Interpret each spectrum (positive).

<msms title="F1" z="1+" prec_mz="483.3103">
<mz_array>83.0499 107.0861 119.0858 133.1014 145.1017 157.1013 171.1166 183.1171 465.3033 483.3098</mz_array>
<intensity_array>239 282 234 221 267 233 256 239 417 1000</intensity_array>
<annotation>"C5H7O+" "C8H11+" "C9H11+" "" "C11H13+" "C12H13+" "C13H15+" "C14H15+" "C30H41O4+ (H2O lost)" "C30H43O5+ (precursor)"</annotation>
</msms>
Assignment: The ion is C30H43O5+. Another ion of the same compound would help confirm this. Retention 3.8 min.

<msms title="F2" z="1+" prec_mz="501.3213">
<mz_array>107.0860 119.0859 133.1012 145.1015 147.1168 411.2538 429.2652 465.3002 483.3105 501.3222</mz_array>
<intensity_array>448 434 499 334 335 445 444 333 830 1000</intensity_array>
<annotation>"C8H11+" "C9H11+" "" "C11H13+" "C11H15+" "C26H35O4+ (C4H10O2 lost)" "C26H37O5+ (C4H8O lost)" "C30H41O4+ (2 H2O lost)" "C30H43O5+ (H2O lost)" "C30H45O6+ (precursor)"</annotation>
</msms>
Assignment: The ion is C30H45O6+. Retention 3.8 min.

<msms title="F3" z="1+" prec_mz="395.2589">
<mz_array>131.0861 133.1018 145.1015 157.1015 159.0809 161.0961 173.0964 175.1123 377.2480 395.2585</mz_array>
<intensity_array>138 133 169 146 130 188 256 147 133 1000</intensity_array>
<annotation>"C10H11+" "" "C11H13+" "C12H13+" "C11H11O+" "C11H13O+" "C12H13O+" "C12H15O+" "C26H33O2+ (H2O lost)" "C26H35O3+ (precursor)"</annotation>
</msms>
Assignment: The ion is C26H35O3+. Retention 3.5 min.

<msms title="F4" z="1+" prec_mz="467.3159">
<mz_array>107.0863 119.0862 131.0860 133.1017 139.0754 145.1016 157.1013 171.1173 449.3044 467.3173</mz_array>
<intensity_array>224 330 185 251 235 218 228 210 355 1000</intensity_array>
<annotation>"C8H11+" "C9H11+" "C10H11+" "" "C8H11O2+" "C11H13+" "C12H13+" "C13H15+" "C30H41O3+ (H2O lost)" "C30H43O4+ (precursor)"</annotation>
</msms>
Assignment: The ion is C30H43O4+. Retention 3.5 min.

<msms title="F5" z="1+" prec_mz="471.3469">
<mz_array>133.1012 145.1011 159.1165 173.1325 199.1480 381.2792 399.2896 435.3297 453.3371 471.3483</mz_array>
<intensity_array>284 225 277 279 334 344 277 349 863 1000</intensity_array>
<annotation>"" "C11H13+" "C12H15+" "C13H17+" "C15H19+" "C26H37O2+ (C4H10O2 lost)" "C26H39O3+ (C4H8O lost)" "" "C30H45O3+ (H2O lost)" "C30H47O4+ (precursor)"</annotation>
</msms>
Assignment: The ion is C30H47O4+. Retention 3.7 min.

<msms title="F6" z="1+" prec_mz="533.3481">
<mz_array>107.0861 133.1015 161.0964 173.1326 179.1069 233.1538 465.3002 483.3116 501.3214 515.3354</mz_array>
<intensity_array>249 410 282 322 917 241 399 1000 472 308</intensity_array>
<annotation>"C8H11+" "" "C11H13O+" "C13H17+" "C11H15O2+" "C15H21O2+" "C30H41O4+ (CH8O3 lost)" "C30H43O5+ (CH6O2 lost)" "C30H45O6+ (CH4O lost)" ""</annotation>
</msms>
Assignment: The ion is C31H49O7+. Retention 3.8 min.

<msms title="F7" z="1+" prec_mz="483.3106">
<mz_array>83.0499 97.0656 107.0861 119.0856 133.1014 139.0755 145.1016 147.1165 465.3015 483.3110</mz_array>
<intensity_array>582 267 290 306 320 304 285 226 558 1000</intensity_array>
<annotation>"C5H7O+" "C6H9O+" "C8H11+" "C9H11+" "" "C8H11O2+" "C11H13+" "C11H15+" "C30H41O4+ (H2O lost)" "C30H43O5+ (precursor)"</annotation>
</msms>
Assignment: The ion is C30H43O5+. Retention 3.7 min.

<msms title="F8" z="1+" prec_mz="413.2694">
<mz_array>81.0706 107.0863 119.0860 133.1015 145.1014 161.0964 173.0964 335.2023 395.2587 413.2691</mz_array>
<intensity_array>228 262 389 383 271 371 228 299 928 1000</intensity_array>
<annotation>"C6H9+" "C8H11+" "C9H11+" "" "C11H13+" "C11H13O+" "C12H13O+" "C23H27O2+ (C3H10O2 lost)" "C26H35O3+ (H2O lost)" "C26H37O4+ (precursor)"</annotation>
</msms>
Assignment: The ion is C26H37O4+. Retention 3.5 min.

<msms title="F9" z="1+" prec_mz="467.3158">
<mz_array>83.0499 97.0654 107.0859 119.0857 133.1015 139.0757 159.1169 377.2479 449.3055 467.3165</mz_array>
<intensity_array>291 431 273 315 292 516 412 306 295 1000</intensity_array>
<annotation>"C5H7O+" "C6H9O+" "C8H11+" "C9H11+" "" "" "C12H15+" "" "C30H41O3+ (H2O lost)" "C30H43O4+ (precursor)"</annotation>
</msms>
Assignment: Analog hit: enoxolone | CC1(C(=O)O)CCC2(C)CCC3(C)C(=CC(=O)C4C5(C)CCC(O)C(C)(C)C5CCC43C)C2C1 | [M+H-H2O]+ | delta +13.9793 | +O -H2. Ion formula C30H43O4+. The scaffold is a hypothesis. Retention 3.7 min.

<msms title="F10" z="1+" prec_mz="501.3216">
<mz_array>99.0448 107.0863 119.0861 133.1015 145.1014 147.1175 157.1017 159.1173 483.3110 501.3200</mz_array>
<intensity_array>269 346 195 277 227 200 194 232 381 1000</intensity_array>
<annotation>"C5H7O2+" "C8H11+" "C9H11+" "" "C11H13+" "C11H15+" "C12H13+" "C12H15+" "C30H43O5+ (H2O lost)" "C30H45O6+ (precursor)"</annotation>
</msms>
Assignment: The ion is C30H45O6+. Retention 3.6 min.

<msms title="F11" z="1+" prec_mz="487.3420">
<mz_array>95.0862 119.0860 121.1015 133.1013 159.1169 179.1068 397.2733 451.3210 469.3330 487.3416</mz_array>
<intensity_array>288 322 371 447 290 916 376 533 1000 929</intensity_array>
<annotation>"C7H11+" "C9H11+" "C9H13+" "" "C12H15+" "C11H15O2+" "C26H37O3+ (C4H10O2 lost)" "C30H43O3+ (2 H2O lost)" "C30H45O4+ (H2O lost)" "C30H47O5+ (precursor)"</annotation>
</msms>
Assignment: The ion is C30H47O5+. Retention 3.6 min.

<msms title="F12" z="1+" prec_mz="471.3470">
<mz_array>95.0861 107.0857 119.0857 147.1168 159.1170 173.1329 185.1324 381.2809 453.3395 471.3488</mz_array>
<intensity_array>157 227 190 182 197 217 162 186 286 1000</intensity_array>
<annotation>"C7H11+" "C8H11+" "C9H11+" "C11H15+" "C12H15+" "C13H17+" "C14H17+" "C26H37O2+ (C4H10O2 lost)" "C30H45O3+ (H2O lost)" "C30H47O4+ (precursor)"</annotation>
</msms>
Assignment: The ion is C30H47O4+. Retention 3.6 min.

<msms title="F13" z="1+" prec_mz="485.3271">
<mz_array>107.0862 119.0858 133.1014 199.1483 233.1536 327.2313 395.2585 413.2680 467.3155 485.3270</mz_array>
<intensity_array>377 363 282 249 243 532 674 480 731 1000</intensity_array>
<annotation>"C8H11+" "C9H11+" "" "C15H19+" "C15H21O2+" "" "C26H35O3+ (C4H10O2 lost)" "" "C30H43O4+ (H2O lost)" "C30H45O5+ (precursor)"</annotation>
</msms>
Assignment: The ion is C30H45O5+. Retention 3.5 min.

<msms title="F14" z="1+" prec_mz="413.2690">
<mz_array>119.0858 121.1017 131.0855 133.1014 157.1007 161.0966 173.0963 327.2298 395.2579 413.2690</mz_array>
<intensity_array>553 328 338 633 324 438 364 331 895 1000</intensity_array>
<annotation>"C9H11+" "C9H13+" "C10H11+" "" "C12H13+" "C11H13O+" "C12H13O+" "" "C26H35O3+ (H2O lost)" "C26H37O4+ (precursor)"</annotation>
</msms>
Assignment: The ion is C26H37O4+. Possibly an in-source product of F13. Retention 3.5 min.

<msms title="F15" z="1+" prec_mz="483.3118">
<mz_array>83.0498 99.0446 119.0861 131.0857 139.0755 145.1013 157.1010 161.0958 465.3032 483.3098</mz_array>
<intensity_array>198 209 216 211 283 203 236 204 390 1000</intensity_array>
<annotation>"C5H7O+" "C5H7O2+" "C9H11+" "C10H11+" "C8H11O2+" "C11H13+" "C12H13+" "C11H13O+" "C30H41O4+ (H2O lost)" "C30H43O5+ (precursor)"</annotation>
</msms>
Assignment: The ion is C30H43O5+. Possibly formed in the source. Retention 3.8 min.

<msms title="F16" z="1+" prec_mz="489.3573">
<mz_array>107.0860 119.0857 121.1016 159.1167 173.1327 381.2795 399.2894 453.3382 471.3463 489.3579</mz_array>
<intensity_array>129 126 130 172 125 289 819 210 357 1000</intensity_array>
<annotation>"C8H11+" "C9H11+" "C9H13+" "C12H15+" "C13H17+" "" "C26H39O3+ (C4H10O2 lost)" "C30H45O3+ (2 H2O lost)" "C30H47O4+ (H2O lost)" "C30H49O5+ (precursor)"</annotation>
</msms>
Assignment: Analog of 11-Anhydro-16-oxoalisol A (CC(CC(O)C(O)C(C)(C)O)C1=C2C=CC3C4(C)CCC(=O)C(C)(C)C4CCC3(C)C2(C)CC1=O); mass difference +2.0157, +H2. That gives C30H48O5 ([M+H]+). Treat the relationship as a lead only. Retention 3.6 min.

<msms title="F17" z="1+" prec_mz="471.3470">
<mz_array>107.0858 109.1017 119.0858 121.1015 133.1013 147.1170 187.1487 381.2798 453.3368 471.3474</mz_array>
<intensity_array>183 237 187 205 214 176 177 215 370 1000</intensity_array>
<annotation>"C8H11+" "C8H13+" "C9H11+" "C9H13+" "" "C11H15+" "C14H19+" "C26H37O2+ (C4H10O2 lost)" "C30H45O3+ (H2O lost)" "C30H47O4+ (precursor)"</annotation>
</msms>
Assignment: The ion is C30H47O4+. Retention 3.6 min.

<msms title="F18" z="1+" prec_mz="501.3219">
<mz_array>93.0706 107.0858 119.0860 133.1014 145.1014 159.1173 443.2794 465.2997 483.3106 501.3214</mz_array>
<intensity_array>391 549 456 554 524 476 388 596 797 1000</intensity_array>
<annotation>"C7H9+" "C8H11+" "C9H11+" "" "C11H13+" "C12H15+" "C27H39O5+ (C3H6O lost)" "C30H41O4+ (2 H2O lost)" "C30H43O5+ (H2O lost)" "C30H45O6+ (precursor)"</annotation>
</msms>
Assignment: The ion is C30H45O6+. Retention 3.5 min.

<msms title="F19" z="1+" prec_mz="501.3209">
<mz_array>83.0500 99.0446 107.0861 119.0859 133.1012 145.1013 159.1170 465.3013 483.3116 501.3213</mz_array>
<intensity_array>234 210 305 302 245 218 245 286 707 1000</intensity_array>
<annotation>"C5H7O+" "C5H7O2+" "C8H11+" "C9H11+" "" "C11H13+" "C12H15+" "C30H41O4+ (2 H2O lost)" "C30H43O5+ (H2O lost)" "C30H45O6+ (precursor)"</annotation>
</msms>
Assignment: The ion is C30H45O6+. Retention 3.8 min.

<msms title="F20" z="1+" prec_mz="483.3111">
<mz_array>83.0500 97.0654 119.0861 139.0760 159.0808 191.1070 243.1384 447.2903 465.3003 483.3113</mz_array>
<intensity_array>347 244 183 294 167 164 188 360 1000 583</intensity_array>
<annotation>"C5H7O+" "C6H9O+" "C9H11+" "C8H11O2+" "C11H11O+" "C12H15O2+" "C16H19O2+" "C30H39O3+ (2 H2O lost)" "C30H41O4+ (H2O lost)" "C30H43O5+ (precursor)"</annotation>
</msms>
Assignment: The ion is C30H43O5+. Possibly formed in the source. Retention 3.6 min.

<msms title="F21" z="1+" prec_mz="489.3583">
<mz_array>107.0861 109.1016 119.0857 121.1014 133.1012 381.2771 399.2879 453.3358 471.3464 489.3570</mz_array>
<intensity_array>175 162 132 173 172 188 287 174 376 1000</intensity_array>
<annotation>"C8H11+" "C8H13+" "C9H11+" "C9H13+" "" "" "" "C30H45O3+ (2 H2O lost)" "C30H47O4+ (H2O lost)" "C30H49O5+ (precursor)"</annotation>
</msms>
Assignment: The ion is C30H49O5+. Retention 3.5 min.

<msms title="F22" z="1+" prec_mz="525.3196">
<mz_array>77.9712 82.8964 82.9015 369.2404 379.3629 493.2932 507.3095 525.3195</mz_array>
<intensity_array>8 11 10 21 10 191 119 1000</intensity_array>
<annotation>"" "" "" "C22H34NaO3+ (C8H12O3 lost)" "" "C29H42NaO5+ (CH4O lost)" "C30H44NaO5+ (H2O lost)" "C30H46NaO6+ (precursor)"</annotation>
</msms>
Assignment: The ion is C30H46NaO6+. Retention 3.9 min.

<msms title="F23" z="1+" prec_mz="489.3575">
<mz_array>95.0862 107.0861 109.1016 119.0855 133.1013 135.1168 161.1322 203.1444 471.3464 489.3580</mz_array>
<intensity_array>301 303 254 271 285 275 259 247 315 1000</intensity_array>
<annotation>"C7H11+" "C8H11+" "C8H13+" "C9H11+" "" "C10H15+" "C12H17+" "C14H19O+" "C30H47O4+ (H2O lost)" "C30H49O5+ (precursor)"</annotation>
</msms>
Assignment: The ion is C30H49O5+. Retention 3.9 min.

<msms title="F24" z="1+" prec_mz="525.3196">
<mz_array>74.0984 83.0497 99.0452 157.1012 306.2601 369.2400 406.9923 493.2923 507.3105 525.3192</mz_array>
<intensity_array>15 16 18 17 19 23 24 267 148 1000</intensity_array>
<annotation>"" "C5H7O+" "C5H7O2+" "C12H13+" "" "C22H34NaO3+ (C8H12O3 lost)" "" "C29H42NaO5+ (CH4O lost)" "C30H44NaO5+ (H2O lost)" "C30H46NaO6+ (precursor)"</annotation>
</msms>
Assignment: The ion is C30H46NaO6+. Retention 3.8 min.

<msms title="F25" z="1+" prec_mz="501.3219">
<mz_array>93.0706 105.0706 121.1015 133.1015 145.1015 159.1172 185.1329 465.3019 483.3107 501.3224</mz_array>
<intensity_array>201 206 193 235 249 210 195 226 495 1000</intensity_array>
<annotation>"C7H9+" "C8H9+" "C9H13+" "" "C11H13+" "C12H15+" "C14H17+" "C30H41O4+ (2 H2O lost)" "C30H43O5+ (H2O lost)" "C30H45O6+ (precursor)"</annotation>
</msms>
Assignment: The ion is C30H45O6+. Retention 3.9 min.

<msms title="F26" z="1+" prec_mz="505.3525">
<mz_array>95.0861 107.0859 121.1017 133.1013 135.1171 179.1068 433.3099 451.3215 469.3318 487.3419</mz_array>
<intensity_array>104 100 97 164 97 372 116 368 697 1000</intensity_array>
<annotation>"C7H11+" "C8H11+" "C9H13+" "" "C10H15+" "C11H15O2+" "C30H41O2+ (H8O4 lost)" "C30H43O3+ (3 H2O lost)" "C30H45O4+ (2 H2O lost)" "C30H47O5+ (H2O lost)"</annotation>
</msms>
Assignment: The ion is C30H49O6+. Retention 3.6 min.

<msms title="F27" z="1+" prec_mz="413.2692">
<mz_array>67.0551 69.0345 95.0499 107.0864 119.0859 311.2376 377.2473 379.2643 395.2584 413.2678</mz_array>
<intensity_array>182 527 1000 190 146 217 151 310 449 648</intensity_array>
<annotation>"C5H7+" "C4H5O+" "C6H7O+" "C8H11+" "C9H11+" "C22H31O+ (C4H6O3 lost)" "C26H33O2+ (2 H2O lost)" "" "C26H35O3+ (H2O lost)" "C26H37O4+ (precursor)"</annotation>
</msms>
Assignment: The ion is C26H37O4+. Retention 3.9 min.

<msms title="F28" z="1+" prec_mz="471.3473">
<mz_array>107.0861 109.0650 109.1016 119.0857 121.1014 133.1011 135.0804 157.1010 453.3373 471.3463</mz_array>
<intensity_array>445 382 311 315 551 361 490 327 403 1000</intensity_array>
<annotation>"C8H11+" "C7H9O+" "C8H13+" "C9H11+" "C9H13+" "" "C9H11O+" "C12H13+" "C30H45O3+ (H2O lost)" "C30H47O4+ (precursor)"</annotation>
</msms>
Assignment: The ion is C30H47O4+. Retention 3.7 min.

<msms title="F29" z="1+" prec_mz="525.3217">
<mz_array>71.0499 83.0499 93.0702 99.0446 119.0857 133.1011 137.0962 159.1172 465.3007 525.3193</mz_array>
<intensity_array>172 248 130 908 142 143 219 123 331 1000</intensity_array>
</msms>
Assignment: Unassigned. Retention 3.6 min.

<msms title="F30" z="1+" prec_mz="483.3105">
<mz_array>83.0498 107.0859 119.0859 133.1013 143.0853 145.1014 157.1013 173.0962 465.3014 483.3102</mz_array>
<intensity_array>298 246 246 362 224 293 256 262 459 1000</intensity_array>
<annotation>"C5H7O+" "C8H11+" "C9H11+" "" "C11H11+" "C11H13+" "C12H13+" "C12H13O+" "C30H41O4+ (H2O lost)" "C30H43O5+ (precursor)"</annotation>
</msms>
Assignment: The ion is C30H43O5+. Co-elutes with F25, which gives this ion as a fragment: possibly formed in the source. Retention 3.9 min.

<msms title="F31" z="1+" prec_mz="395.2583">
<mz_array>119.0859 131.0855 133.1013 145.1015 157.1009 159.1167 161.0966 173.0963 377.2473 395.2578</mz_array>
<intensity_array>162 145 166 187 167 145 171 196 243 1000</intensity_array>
<annotation>"C9H11+" "C10H11+" "" "C11H13+" "C12H13+" "C12H15+" "C11H13O+" "C12H13O+" "C26H33O2+ (H2O lost)" "C26H35O3+ (precursor)"</annotation>
</msms>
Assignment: The ion is C26H35O3+. Retention 3.5 min.

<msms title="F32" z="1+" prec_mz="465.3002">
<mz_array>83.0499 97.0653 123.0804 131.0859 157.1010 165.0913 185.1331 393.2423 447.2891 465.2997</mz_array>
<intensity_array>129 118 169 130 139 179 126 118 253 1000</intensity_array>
<annotation>"C5H7O+" "C6H9O+" "C8H11O+" "C10H11+" "C12H13+" "C10H13O2+" "C14H17+" "C26H33O3+ (C4H8O lost)" "C30H39O3+ (H2O lost)" "C30H41O4+ (precursor)"</annotation>
</msms>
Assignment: The ion is C30H41O4+. Retention 3.6 min.

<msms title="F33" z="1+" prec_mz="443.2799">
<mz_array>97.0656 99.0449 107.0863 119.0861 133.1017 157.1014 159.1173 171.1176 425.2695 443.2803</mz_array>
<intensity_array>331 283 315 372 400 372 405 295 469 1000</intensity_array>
<annotation>"C6H9O+" "C5H7O2+" "C8H11+" "C9H11+" "" "C12H13+" "C12H15+" "C13H15+" "C27H37O4+ (H2O lost)" "C27H39O5+ (precursor)"</annotation>
</msms>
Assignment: The ion is C27H39O5+. Retention 3.5 min.

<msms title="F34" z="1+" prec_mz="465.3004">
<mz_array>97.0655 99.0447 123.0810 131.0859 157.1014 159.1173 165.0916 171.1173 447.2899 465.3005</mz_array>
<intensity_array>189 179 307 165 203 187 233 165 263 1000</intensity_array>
<annotation>"C6H9O+" "C5H7O2+" "C8H11O+" "C10H11+" "C12H13+" "C12H15+" "C10H13O2+" "C13H15+" "C30H39O3+ (H2O lost)" "C30H41O4+ (precursor)"</annotation>
</msms>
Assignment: The ion is C30H41O4+. Retention 3.6 min.

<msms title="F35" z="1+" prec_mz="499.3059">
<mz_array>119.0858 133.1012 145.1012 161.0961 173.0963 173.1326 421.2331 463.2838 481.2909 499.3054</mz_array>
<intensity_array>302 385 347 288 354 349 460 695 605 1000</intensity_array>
<annotation>"C9H11+" "" "C11H13+" "C11H13O+" "C12H13O+" "C13H17+" "" "C30H39O4+ (2 H2O lost)" "" "C30H43O6+ (precursor)"</annotation>
</msms>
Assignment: The ion is C30H43O6+. Retention 3.6 min.

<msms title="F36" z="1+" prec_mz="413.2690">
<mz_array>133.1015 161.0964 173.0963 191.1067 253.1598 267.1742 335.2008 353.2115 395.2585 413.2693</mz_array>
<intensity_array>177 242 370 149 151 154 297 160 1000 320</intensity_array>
<annotation>"" "C11H13O+" "C12H13O+" "C12H15O2+" "C18H21O+ (C8H16O3 lost)" "C19H23O+ (C7H14O3 lost)" "C23H27O2+ (C3H10O2 lost)" "C23H29O3+ (C3H8O lost)" "C26H35O3+ (H2O lost)" "C26H37O4+ (precursor)"</annotation>
</msms>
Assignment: The ion is C26H37O4+. Retention 3.6 min.

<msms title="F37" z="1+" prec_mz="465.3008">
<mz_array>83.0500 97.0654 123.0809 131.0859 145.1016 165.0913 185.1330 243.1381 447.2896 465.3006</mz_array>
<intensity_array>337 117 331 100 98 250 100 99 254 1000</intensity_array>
<annotation>"C5H7O+" "C6H9O+" "C8H11O+" "C10H11+" "C11H13+" "C10H13O2+" "C14H17+" "C16H19O2+" "C30H39O3+ (H2O lost)" "C30H41O4+ (precursor)"</annotation>
</msms>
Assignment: The ion is C30H41O4+. Retention 3.5 min.

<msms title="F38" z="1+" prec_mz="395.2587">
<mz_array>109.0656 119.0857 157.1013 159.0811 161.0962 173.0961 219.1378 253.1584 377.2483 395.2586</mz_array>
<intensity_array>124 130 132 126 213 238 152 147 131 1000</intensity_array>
<annotation>"C7H9O+" "C9H11+" "C12H13+" "C11H11O+" "C11H13O+" "C12H13O+" "C14H19O2+ (C12H16O lost)" "C18H21O+ (C8H14O2 lost)" "C26H33O2+ (H2O lost)" "C26H35O3+ (precursor)"</annotation>
</msms>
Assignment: The ion is C26H35O3+. Retention 3.6 min.

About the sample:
Sample origin: Aglaia simplicifolia
Instrument: Q Exactive
Study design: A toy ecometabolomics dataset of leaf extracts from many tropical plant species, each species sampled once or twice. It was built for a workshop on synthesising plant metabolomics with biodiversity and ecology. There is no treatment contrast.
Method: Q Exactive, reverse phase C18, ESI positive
Extract: ethyl acetate (100%)
Material: leaves
Study: sdiv ecometabolomics toydataset
